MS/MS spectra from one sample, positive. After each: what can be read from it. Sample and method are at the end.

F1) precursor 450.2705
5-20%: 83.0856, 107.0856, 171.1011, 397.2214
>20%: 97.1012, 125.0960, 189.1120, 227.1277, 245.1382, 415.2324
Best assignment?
Ion formula probably C21H40NO9+. Eluted at 278 s.
Peak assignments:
- 83.0856 C6H11+
- 97.1012 C7H13+
- 107.0856 C8H11+
- 125.0960 C8H13O+
- 171.1011 C9H15O3+
- 189.1120 C9H17O4+
- 227.1277 C12H19O4+
- 245.1382 C12H21O5+
- 397.2214 C21H33O7+ loss of 2 H2O + NH3
- 415.2324 C21H35O8+ loss of H2O + NH3

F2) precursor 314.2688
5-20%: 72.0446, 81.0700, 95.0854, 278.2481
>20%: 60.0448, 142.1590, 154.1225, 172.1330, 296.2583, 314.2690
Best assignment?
Composition C18H36NO3+; not identified further. Eluted at 278 s.
Peak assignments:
- 60.0448 C2H6NO+
- 72.0446 C3H6NO+
- 81.0700 C6H9+
- 95.0854 C7H11+
- 142.1590 C9H20N+ loss of C9H16O3
- 154.1225 C9H16NO+ loss of C9H20O2
- 172.1330 C9H18NO2+ loss of C9H18O
- 278.2481 C18H32NO+ loss of 2 H2O
- 296.2583 C18H34NO2+ loss of H2O
- 314.2690 C18H36NO3+ (precursor)

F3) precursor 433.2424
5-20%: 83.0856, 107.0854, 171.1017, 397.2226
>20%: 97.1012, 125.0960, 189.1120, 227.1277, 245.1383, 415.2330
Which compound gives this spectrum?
Ion formula probably C21H37O9+. Eluted at 279 s.
Peak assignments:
- 83.0856 C6H11+
- 97.1012 C7H13+
- 107.0854 C8H11+
- 125.0960 C8H13O+
- 171.1017 C9H15O3+
- 189.1120 C9H17O4+
- 227.1277 C12H19O4+
- 245.1383 C12H21O5+ loss of C9H16O4
- 397.2226 C21H33O7+ loss of 2 H2O
- 415.2330 C21H35O8+ loss of H2O

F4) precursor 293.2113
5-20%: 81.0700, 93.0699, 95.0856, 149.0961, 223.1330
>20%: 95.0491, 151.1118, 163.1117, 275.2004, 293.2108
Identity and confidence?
Composition C18H29O3+; not identified further. Eluted at 280 s.
Peak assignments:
- 81.0700 C6H9+
- 93.0699 C7H9+
- 95.0491 C6H7O+ loss of C12H22O2
- 95.0856 C7H11+ loss of C11H18O3
- 149.0961 C10H13O+ loss of C8H16O2
- 151.1118 C10H15O+ loss of C8H14O2
- 163.1117 C11H15O+ loss of C7H14O2
- 223.1330 C13H19O3+ loss of C5H10
- 275.2004 C18H27O2+ loss of H2O
- 293.2108 C18H29O3+ (precursor)

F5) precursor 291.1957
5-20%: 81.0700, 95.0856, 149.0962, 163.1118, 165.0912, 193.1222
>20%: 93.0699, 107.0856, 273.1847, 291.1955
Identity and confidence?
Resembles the [M+H-H2O]+ spectrum of FA 18:4;O (m/z 275.2006); the precursor differs by +O. (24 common, 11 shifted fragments) That gives C18H27O3+. The scaffold is a hypothesis. Eluted at 281 s.
Peak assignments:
- 81.0700 C6H9+
- 93.0699 C7H9+ loss of C11H18O3
- 95.0856 C7H11+ loss of C11H16O3
- 107.0856 C8H11+ loss of C10H16O3
- 149.0962 C10H13O+ loss of C8H14O2
- 163.1118 C11H15O+ loss of C7H12O2
- 165.0912 C10H13O2+ loss of C8H14O
- 273.1847 C18H25O2+ loss of H2O
- 291.1955 C18H27O3+ (precursor)

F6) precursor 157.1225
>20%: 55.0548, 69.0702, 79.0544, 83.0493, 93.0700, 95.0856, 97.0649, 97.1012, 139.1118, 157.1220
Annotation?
C9H17O2+; most likely C9H16O2 as [M+H]+. No structure assigned. Likely class: Lactones. Eluted at 282 s.
Peak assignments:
- 55.0548 C4H7+ loss of C5H10O2
- 69.0702 C5H9+ loss of C4H8O2
- 79.0544 C6H7+ loss of C3H10O2
- 83.0493 C5H7O+ loss of C4H10O
- 93.0700 C7H9+ loss of C2H8O2
- 95.0856 C7H11+ loss of C2H6O2
- 97.0649 C6H9O+ loss of C3H8O
- 97.1012 C7H13+ loss of C2H4O2
- 139.1118 C9H15O+ loss of H2O
- 157.1220 C9H17O2+ (precursor)
Chance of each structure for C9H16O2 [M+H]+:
- Hept-trans-2-en-1-yl acetate, CCCCC=CCOC(C)=O: 0.07
- hex-2-en-1-yl propanoate, CCCC=CCOC(=O)CC: 0.06
- Delta-nonalactone, CCCCC1CCCC(=O)O1: 0.04
- Allyl hexanoate, C=CCOC(=O)CCCCC: 0.03
- not listed: 0.80

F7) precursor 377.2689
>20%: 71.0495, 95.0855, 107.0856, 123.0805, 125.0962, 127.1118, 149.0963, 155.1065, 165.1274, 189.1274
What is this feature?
Composition C23H37O4+; not identified further. Another ion of the same compound would help confirm this. Eluted at 284 s.
Peak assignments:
- 71.0495 C4H7O+
- 95.0855 C7H11+
- 107.0856 C8H11+
- 123.0805 C8H11O+
- 125.0962 C8H13O+
- 127.1118 C8H15O+
- 149.0963 C10H13O+
- 155.1065 C9H15O2+
- 165.1274 C11H17O+
- 189.1274 C13H17O+ loss of C10H20O3

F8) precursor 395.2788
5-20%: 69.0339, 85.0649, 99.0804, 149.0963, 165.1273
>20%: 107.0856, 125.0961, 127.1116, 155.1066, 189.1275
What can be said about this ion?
Composition C23H39O5+; not identified further. Eluted at 285 s.
Peak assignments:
- 69.0339 C4H5O+
- 85.0649 C5H9O+
- 99.0804 C6H11O+
- 107.0856 C8H11+
- 125.0961 C8H13O+
- 127.1116 C8H15O+
- 149.0963 C10H13O+
- 155.1066 C9H15O2+
- 165.1273 C11H17O+
- 189.1275 C13H17O+

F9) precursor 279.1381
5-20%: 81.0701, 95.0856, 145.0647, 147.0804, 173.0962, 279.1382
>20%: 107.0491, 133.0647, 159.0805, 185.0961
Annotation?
Composition C19H19O2+; not identified further. Eluted at 286 s.
Peak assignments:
- 81.0701 C6H9+ loss of C13H10O2
- 95.0856 C7H11+ loss of C12H8O2
- 107.0491 C7H7O+ loss of C12H12O
- 133.0647 C9H9O+ loss of C10H10O
- 145.0647 C10H9O+ loss of C9H10O
- 147.0804 C10H11O+ loss of C9H8O
- 159.0805 C11H11O+ loss of C8H8O
- 173.0962 C12H13O+ loss of C7H6O
- 185.0961 C13H13O+ loss of C6H6O
- 279.1382 C19H19O2+ (precursor)

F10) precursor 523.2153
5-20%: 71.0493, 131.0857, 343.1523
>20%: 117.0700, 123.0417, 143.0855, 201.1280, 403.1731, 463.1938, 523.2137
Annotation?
C24H36NaO11+; most likely C24H36O11 as [M+Na]+. No structure assigned. Eluted at 287 s.
Peak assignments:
- 71.0493 C4H7O+
- 117.0700 C9H9+
- 123.0417 C5H8NaO2+
- 131.0857 C10H11+
- 143.0855 C11H11+
- 201.1280 C14H17O+
- 343.1523 C18H24NaO5+ loss of C6H12O6
- 403.1731 C20H28NaO7+ loss of C4H8O4
- 463.1938 C22H32NaO9+ loss of C2H4O2
- 523.2137 C24H36NaO11+ (precursor)

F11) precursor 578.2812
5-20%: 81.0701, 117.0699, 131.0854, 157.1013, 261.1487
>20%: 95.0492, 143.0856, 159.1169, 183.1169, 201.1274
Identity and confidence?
C26H44NO13+; most likely C26H40O13 as [M+NH4]+. No structure assigned. Eluted at 288 s.
Peak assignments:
- 81.0701 C6H9+
- 95.0492 C6H7O+
- 117.0699 C9H9+
- 131.0854 C10H11+
- 143.0856 C11H11+
- 157.1013 C12H13+
- 159.1169 C12H15+
- 183.1169 C14H15+
- 201.1274 C14H17O+
- 261.1487 C16H21O3+

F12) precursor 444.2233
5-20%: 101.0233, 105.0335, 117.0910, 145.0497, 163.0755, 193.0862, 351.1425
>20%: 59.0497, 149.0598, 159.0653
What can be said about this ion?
C21H34NO9+; most likely C21H30O9 as [M+NH4]+. No structure assigned. Likely class: Benzene and substituted derivatives. Eluted at 289 s.
Peak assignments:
- 59.0497 C3H7O+
- 101.0233 C4H5O3+
- 105.0335 C7H5O+
- 117.0910 C6H13O2+
- 145.0497 C6H9O4+
- 149.0598 C9H9O2+
- 159.0653 C7H11O4+
- 163.0755 C10H11O2+
- 193.0862 C11H13O3+

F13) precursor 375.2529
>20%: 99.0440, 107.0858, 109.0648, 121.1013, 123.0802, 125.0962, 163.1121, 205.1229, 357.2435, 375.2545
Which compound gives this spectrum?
Composition C23H35O4+; not identified further. Eluted at 289 s.
Peak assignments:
- 99.0440 C5H7O2+
- 107.0858 C8H11+
- 109.0648 C7H9O+
- 121.1013 C9H13+
- 123.0802 C8H11O+
- 125.0962 C8H13O+
- 163.1121 C11H15O+
- 205.1229 C13H17O2+ loss of C10H18O2
- 357.2435 C23H33O3+ loss of H2O
- 375.2545 C23H35O4+ (precursor)

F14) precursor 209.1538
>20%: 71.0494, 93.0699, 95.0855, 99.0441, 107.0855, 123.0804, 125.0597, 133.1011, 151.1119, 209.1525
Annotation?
Composition C13H21O2+; not identified further. Eluted at 290 s.
Peak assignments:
- 71.0494 C4H7O+ loss of C9H14O
- 93.0699 C7H9+ loss of C6H12O2
- 95.0855 C7H11+ loss of C6H10O2
- 99.0441 C5H7O2+ loss of C8H14
- 107.0855 C8H11+ loss of C5H10O2
- 123.0804 C8H11O+ loss of C5H10O
- 125.0597 C7H9O2+ loss of C6H12
- 133.1011 C10H13+ loss of C3H8O2
- 151.1119 C10H15O+ loss of C3H6O
- 209.1525 C13H21O2+ (precursor)

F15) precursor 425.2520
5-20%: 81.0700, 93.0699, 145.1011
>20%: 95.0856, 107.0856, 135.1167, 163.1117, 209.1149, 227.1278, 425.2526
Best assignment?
C23H37O7+; most likely C23H36O7 as [M+H]+. No structure assigned. Eluted at 290 s.
Peak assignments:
- 81.0700 C6H9+
- 93.0699 C7H9+
- 95.0856 C7H11+
- 107.0856 C8H11+
- 135.1167 C10H15+
- 145.1011 C11H13+
- 163.1117 C11H15O+
- 227.1278 C12H19O4+ loss of C11H18O3
- 425.2526 C23H37O7+ (precursor)

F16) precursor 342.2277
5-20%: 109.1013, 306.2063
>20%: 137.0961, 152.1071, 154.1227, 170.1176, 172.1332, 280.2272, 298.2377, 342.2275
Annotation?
Composition C18H32NO5+; not identified further. Eluted at 291 s.
Peak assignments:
- 109.1013 C8H13+
- 137.0961 C9H13O+
- 152.1071 C9H14NO+ loss of C9H18O4
- 154.1227 C9H16NO+ loss of C9H16O4
- 170.1176 C9H16NO2+ loss of C9H16O3
- 172.1332 C9H18NO2+ loss of C9H14O3
- 280.2272 C17H30NO2+ loss of CH2O3
- 298.2377 C17H32NO3+ loss of CO2
- 306.2063 C18H28NO3+ loss of 2 H2O
- 342.2275 C18H32NO5+ (precursor)

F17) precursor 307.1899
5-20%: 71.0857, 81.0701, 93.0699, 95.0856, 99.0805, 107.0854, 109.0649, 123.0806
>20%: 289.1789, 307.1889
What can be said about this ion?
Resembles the [M+H-2H2O]+ spectrum of FA 18:2;O3 (m/z 293.2111); the precursor differs by +O -H2. 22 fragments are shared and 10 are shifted. Ion formula C18H27O4+. The formula is firmer than the structure. Eluted at 292 s.
Peak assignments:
- 81.0701 C6H9+
- 93.0699 C7H9+
- 95.0856 C7H11+
- 107.0854 C8H11+
- 109.0649 C7H9O+ loss of C11H18O3
- 123.0806 C8H11O+ loss of C10H16O3
- 289.1789 C18H25O3+ loss of H2O
- 307.1889 C18H27O4+ (precursor)

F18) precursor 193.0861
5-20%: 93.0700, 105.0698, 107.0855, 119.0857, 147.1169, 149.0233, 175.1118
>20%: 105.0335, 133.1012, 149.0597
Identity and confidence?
Composition C11H13O3+; not identified further. Eluted at 294 s.
Peak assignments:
- 93.0700 C7H9+ loss of C4H4O3
- 105.0335 C7H5O+ loss of C4H8O2
- 105.0698 C8H9+ loss of C3H4O3
- 107.0855 C8H11+ loss of C3H2O3
- 119.0857 C9H11+ loss of C2H2O3
- 149.0233 C8H5O3+ loss of C3H8
- 149.0597 C9H9O2+ loss of C2H4O

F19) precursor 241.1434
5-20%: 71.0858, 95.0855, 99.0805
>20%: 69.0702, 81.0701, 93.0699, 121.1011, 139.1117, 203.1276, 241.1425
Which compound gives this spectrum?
Composition C13H21O4+; not identified further. Eluted at 295 s.
Peak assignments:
- 69.0702 C5H9+ loss of C8H12O4
- 71.0858 C5H11+ loss of C8H10O4
- 81.0701 C6H9+ loss of C7H12O4
- 93.0699 C7H9+ loss of C6H12O4
- 95.0855 C7H11+ loss of C6H10O4
- 99.0805 C6H11O+ loss of C7H10O3
- 121.1011 C9H13+ loss of C4H8O4
- 139.1117 C9H15O+ loss of C4H6O3
- 203.1276 C10H19O4+ loss of C3H2
- 241.1425 C13H21O4+ (precursor)

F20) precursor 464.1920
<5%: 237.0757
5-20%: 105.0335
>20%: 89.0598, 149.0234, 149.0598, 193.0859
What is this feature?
C23H30NO9+; most likely C23H26O9 as [M+NH4]+. No structure assigned. Likely class: Benzene and substituted derivatives. Eluted at 295 s.
Peak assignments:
- 89.0598 C4H9O2+
- 105.0335 C7H5O+
- 149.0234 C8H5O3+
- 149.0598 C9H9O2+
- 193.0859 C11H13O3+
Chance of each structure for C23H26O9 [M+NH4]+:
- O=C(OCCOCCOC(=O)c1ccccc1C(=O)OCCOCCO)c1ccccc1 (in silico): 0.23
- not listed: 0.77

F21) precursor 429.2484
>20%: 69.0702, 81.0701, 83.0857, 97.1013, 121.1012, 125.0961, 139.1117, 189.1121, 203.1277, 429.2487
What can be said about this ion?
Composition C22H37O8+; not identified further. Eluted at 296 s.
Peak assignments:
- 69.0702 C5H9+
- 81.0701 C6H9+
- 83.0857 C6H11+
- 97.1013 C7H13+
- 121.1012 C9H13+
- 125.0961 C8H13O+
- 139.1117 C9H15O+
- 189.1121 C9H17O4+
- 203.1277 C10H19O4+
- 429.2487 C22H37O8+ (precursor)

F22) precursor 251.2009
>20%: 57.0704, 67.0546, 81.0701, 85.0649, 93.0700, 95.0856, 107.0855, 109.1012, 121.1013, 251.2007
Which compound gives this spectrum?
Composition C16H27O2+; not identified further. Likely class: Fatty Acyls. Eluted at 298 s.
Peak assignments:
- 57.0704 C4H9+ loss of C12H18O2
- 67.0546 C5H7+ loss of C11H20O2
- 81.0701 C6H9+ loss of C10H18O2
- 85.0649 C5H9O+ loss of C11H18O
- 93.0700 C7H9+ loss of C9H18O2
- 95.0856 C7H11+ loss of C9H16O2
- 107.0855 C8H11+ loss of C8H16O2
- 109.1012 C8H13+ loss of C8H14O2
- 121.1013 C9H13+ loss of C7H14O2
- 251.2007 C16H27O2+ (precursor)

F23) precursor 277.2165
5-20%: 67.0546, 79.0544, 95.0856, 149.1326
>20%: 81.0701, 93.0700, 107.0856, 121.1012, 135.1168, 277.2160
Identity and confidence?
Composition C18H29O2+; not identified further. Eluted at 300 s.
Peak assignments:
- 67.0546 C5H7+
- 79.0544 C6H7+ loss of C12H22O2
- 81.0701 C6H9+ loss of C12H20O2
- 93.0700 C7H9+ loss of C11H20O2
- 95.0856 C7H11+ loss of C11H18O2
- 107.0856 C8H11+ loss of C10H18O2
- 121.1012 C9H13+ loss of C9H16O2
- 135.1168 C10H15+ loss of C8H14O2
- 149.1326 C11H17+ loss of C7H12O2
- 277.2160 C18H29O2+ (precursor)

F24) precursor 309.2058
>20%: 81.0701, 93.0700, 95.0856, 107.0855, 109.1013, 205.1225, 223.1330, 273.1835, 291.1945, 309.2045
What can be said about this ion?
Composition C18H29O4+; not identified further. Eluted at 300 s.
Peak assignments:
- 81.0701 C6H9+
- 93.0700 C7H9+
- 95.0856 C7H11+
- 107.0855 C8H11+
- 109.1013 C8H13+
- 205.1225 C13H17O2+ loss of C5H12O2
- 223.1330 C13H19O3+ loss of C5H10O
- 291.1945 C18H27O3+ loss of H2O
- 309.2045 C18H29O4+ (precursor)

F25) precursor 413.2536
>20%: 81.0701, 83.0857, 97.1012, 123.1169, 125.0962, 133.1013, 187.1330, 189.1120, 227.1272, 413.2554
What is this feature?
Ion formula probably C22H37O7+. Eluted at 301 s.
Peak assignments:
- 81.0701 C6H9+
- 83.0857 C6H11+
- 97.1012 C7H13+
- 123.1169 C9H15+
- 125.0962 C8H13O+
- 133.1013 C10H13+
- 187.1330 C10H19O3+
- 189.1120 C9H17O4+
- 227.1272 C12H19O4+ loss of C10H18O3
- 413.2554 C22H37O7+ (precursor)

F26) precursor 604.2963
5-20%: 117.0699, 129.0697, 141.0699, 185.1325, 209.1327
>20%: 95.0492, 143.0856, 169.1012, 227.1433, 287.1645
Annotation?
C28H46NO13+; most likely C28H42O13 as [M+NH4]+. No structure assigned. Eluted at 301 s.
Peak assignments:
- 95.0492 C6H7O+
- 117.0699 C9H9+
- 129.0697 C10H9+
- 141.0699 C11H9+
- 143.0856 C11H11+
- 169.1012 C13H13+
- 185.1325 C14H17+
- 209.1327 C16H17+
- 227.1433 C16H19O+
- 287.1645 C18H23O3+

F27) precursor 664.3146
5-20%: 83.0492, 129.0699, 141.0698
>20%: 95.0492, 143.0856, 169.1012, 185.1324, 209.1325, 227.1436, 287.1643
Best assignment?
C30H50NO15+; most likely C30H46O15 as [M+NH4]+. No structure assigned. Eluted at 302 s.
Peak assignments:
- 83.0492 C5H7O+
- 95.0492 C6H7O+
- 129.0699 C10H9+
- 141.0698 C11H9+
- 143.0856 C11H11+
- 169.1012 C13H13+
- 185.1324 C14H17+
- 209.1325 C16H17+
- 227.1436 C16H19O+
- 287.1643 C18H23O3+

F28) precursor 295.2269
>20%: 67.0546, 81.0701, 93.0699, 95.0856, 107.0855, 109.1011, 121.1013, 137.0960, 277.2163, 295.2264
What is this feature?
Composition C18H31O3+; not identified further. Eluted at 304 s.
Peak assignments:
- 67.0546 C5H7+
- 81.0701 C6H9+
- 93.0699 C7H9+
- 95.0856 C7H11+
- 107.0855 C8H11+ loss of C10H20O3
- 109.1011 C8H13+ loss of C10H18O3
- 121.1013 C9H13+ loss of C9H18O3
- 137.0960 C9H13O+ loss of C9H18O2
- 277.2163 C18H29O2+ loss of H2O
- 295.2264 C18H31O3+ (precursor)

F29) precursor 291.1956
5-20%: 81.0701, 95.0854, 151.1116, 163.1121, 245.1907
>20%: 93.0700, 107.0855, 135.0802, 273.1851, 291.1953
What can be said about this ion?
Level 3: related to FA 18:4, with +O -H2 (+13.9793 Da). 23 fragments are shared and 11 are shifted. That gives C18H26O3 ([M+H]+). Treat the relationship as a lead only. Eluted at 305 s.
Peak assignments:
- 81.0701 C6H9+
- 93.0700 C7H9+ loss of C11H18O3
- 95.0854 C7H11+ loss of C11H16O3
- 107.0855 C8H11+ loss of C10H16O3
- 135.0802 C9H11O+ loss of C9H16O2
- 151.1116 C10H15O+ loss of C8H12O2
- 163.1121 C11H15O+ loss of C7H12O2
- 273.1851 C18H25O2+ loss of H2O
- 291.1953 C18H27O3+ (precursor)

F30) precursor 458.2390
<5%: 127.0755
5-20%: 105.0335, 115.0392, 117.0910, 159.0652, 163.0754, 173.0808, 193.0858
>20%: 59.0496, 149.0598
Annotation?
C22H36NO9+; most likely C22H32O9 as [M+NH4]+. No structure assigned. Likely class: Benzene and substituted derivatives. Eluted at 305 s.
Peak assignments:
- 59.0496 C3H7O+
- 105.0335 C7H5O+
- 115.0392 C5H7O3+
- 117.0910 C6H13O2+
- 149.0598 C9H9O2+
- 159.0652 C7H11O4+
- 163.0754 C10H11O2+
- 173.0808 C8H13O4+
- 193.0858 C11H13O3+

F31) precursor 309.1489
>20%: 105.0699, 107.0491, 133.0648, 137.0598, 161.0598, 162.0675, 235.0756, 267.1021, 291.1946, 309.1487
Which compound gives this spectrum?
Composition C20H21O3+; not identified further. Eluted at 308 s.
Peak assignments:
- 105.0699 C8H9+
- 107.0491 C7H7O+
- 133.0648 C9H9O+ loss of C11H12O2
- 137.0598 C8H9O2+ loss of C12H12O
- 161.0598 C10H9O2+ loss of C10H12O
- 162.0675 C10H10O2+•
- 235.0756 C16H11O2+ loss of C4H10O
- 267.1021 C17H15O3+ loss of C3H6
- 309.1487 C20H21O3+ (precursor)

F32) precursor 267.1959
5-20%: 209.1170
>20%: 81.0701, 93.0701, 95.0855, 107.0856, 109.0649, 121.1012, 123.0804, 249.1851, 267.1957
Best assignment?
Composition C16H27O3+; not identified further. Eluted at 311 s.
Peak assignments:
- 81.0701 C6H9+ loss of C10H18O3
- 93.0701 C7H9+ loss of C9H18O3
- 95.0855 C7H11+ loss of C9H16O3
- 107.0856 C8H11+ loss of C8H16O3
- 109.0649 C7H9O+ loss of C9H18O2
- 121.1012 C9H13+ loss of C7H14O3
- 123.0804 C8H11O+ loss of C8H16O2
- 209.1170 C12H17O3+ loss of C4H10
- 249.1851 C16H25O2+ loss of H2O
- 267.1957 C16H27O3+ (precursor)

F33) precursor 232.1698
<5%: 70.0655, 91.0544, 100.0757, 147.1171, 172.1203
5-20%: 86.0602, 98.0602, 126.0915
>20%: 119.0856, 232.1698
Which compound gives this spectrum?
Composition C15H22NO+; not identified further. Likely class: Benzene and substituted derivatives. Eluted at 312 s.
Peak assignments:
- 86.0602 C4H8NO+ loss of C11H14
- 91.0544 C7H7+ loss of C8H15NO
- 98.0602 C5H8NO+ loss of C10H14
- 100.0757 C5H10NO+ loss of C10H12
- 119.0856 C9H11+ loss of C6H11NO
- 126.0915 C7H12NO+ loss of C8H10
- 147.1171 C11H15+ loss of C4H7NO
- 232.1698 C15H22NO+ (precursor)

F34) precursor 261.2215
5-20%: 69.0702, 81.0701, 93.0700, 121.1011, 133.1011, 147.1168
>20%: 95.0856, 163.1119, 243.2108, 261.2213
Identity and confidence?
Composition C18H29O+; not identified further. Eluted at 315 s.
Peak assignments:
- 69.0702 C5H9+ loss of C13H20O
- 81.0701 C6H9+ loss of C12H20O
- 93.0700 C7H9+ loss of C11H20O
- 95.0856 C7H11+ loss of C11H18O
- 121.1011 C9H13+ loss of C9H16O
- 133.1011 C10H13+ loss of C8H16O
- 147.1168 C11H15+ loss of C7H14O
- 163.1119 C11H15O+ loss of C7H14
- 243.2108 C18H27+ loss of H2O
- 261.2213 C18H29O+ (precursor)

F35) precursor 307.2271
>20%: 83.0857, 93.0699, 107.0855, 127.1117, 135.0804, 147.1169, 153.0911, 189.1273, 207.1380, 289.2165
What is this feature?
Composition C19H31O3+; not identified further. Eluted at 317 s.
Peak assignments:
- 83.0857 C6H11+
- 93.0699 C7H9+
- 107.0855 C8H11+
- 127.1117 C8H15O+ loss of C11H16O2
- 135.0804 C9H11O+ loss of C10H20O2
- 147.1169 C11H15+ loss of C8H16O3
- 153.0911 C9H13O2+ loss of C10H18O
- 189.1273 C13H17O+ loss of C6H14O2
- 207.1380 C13H19O2+ loss of C6H12O
- 289.2165 C19H29O2+ loss of H2O

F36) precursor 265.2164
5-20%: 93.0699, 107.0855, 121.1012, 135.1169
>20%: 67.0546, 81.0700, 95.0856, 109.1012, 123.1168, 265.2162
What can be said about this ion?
Composition C17H29O2+; not identified further. Eluted at 317 s.
Peak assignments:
- 67.0546 C5H7+ loss of C12H22O2
- 81.0700 C6H9+ loss of C11H20O2
- 93.0699 C7H9+ loss of C10H20O2
- 95.0856 C7H11+ loss of C10H18O2
- 107.0855 C8H11+ loss of C9H18O2
- 109.1012 C8H13+ loss of C9H16O2
- 121.1012 C9H13+ loss of C8H16O2
- 123.1168 C9H15+ loss of C8H14O2
- 135.1169 C10H15+ loss of C7H14O2
- 265.2162 C17H29O2+ (precursor)

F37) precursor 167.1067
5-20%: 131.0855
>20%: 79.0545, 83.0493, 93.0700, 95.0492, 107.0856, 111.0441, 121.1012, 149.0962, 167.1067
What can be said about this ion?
Composition C10H15O2+; not identified further. Eluted at 318 s.
Peak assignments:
- 79.0545 C6H7+ loss of C4H8O2
- 83.0493 C5H7O+ loss of C5H8O
- 93.0700 C7H9+ loss of C3H6O2
- 95.0492 C6H7O+ loss of C4H8O
- 107.0856 C8H11+ loss of C2H4O2
- 111.0441 C6H7O2+ loss of C4H8
- 121.1012 C9H13+ loss of CH2O2
- 131.0855 C10H11+ loss of 2 H2O
- 149.0962 C10H13O+ loss of H2O
- 167.1067 C10H15O2+ (precursor)

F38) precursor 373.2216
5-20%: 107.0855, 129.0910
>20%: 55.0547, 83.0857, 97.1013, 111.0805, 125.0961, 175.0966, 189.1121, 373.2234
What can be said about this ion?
Ion formula probably C19H33O7+. Eluted at 318 s.
Peak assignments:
- 55.0547 C4H7+
- 83.0857 C6H11+
- 97.1013 C7H13+
- 107.0855 C8H11+
- 111.0805 C7H11O+
- 125.0961 C8H13O+
- 129.0910 C7H13O2+
- 175.0966 C8H15O4+ loss of C11H18O3
- 189.1121 C9H17O4+ loss of C10H16O3
- 373.2234 C19H33O7+ (precursor)

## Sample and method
Source given for the study: environmental samples
Acquired on: Q Exactive
Preparation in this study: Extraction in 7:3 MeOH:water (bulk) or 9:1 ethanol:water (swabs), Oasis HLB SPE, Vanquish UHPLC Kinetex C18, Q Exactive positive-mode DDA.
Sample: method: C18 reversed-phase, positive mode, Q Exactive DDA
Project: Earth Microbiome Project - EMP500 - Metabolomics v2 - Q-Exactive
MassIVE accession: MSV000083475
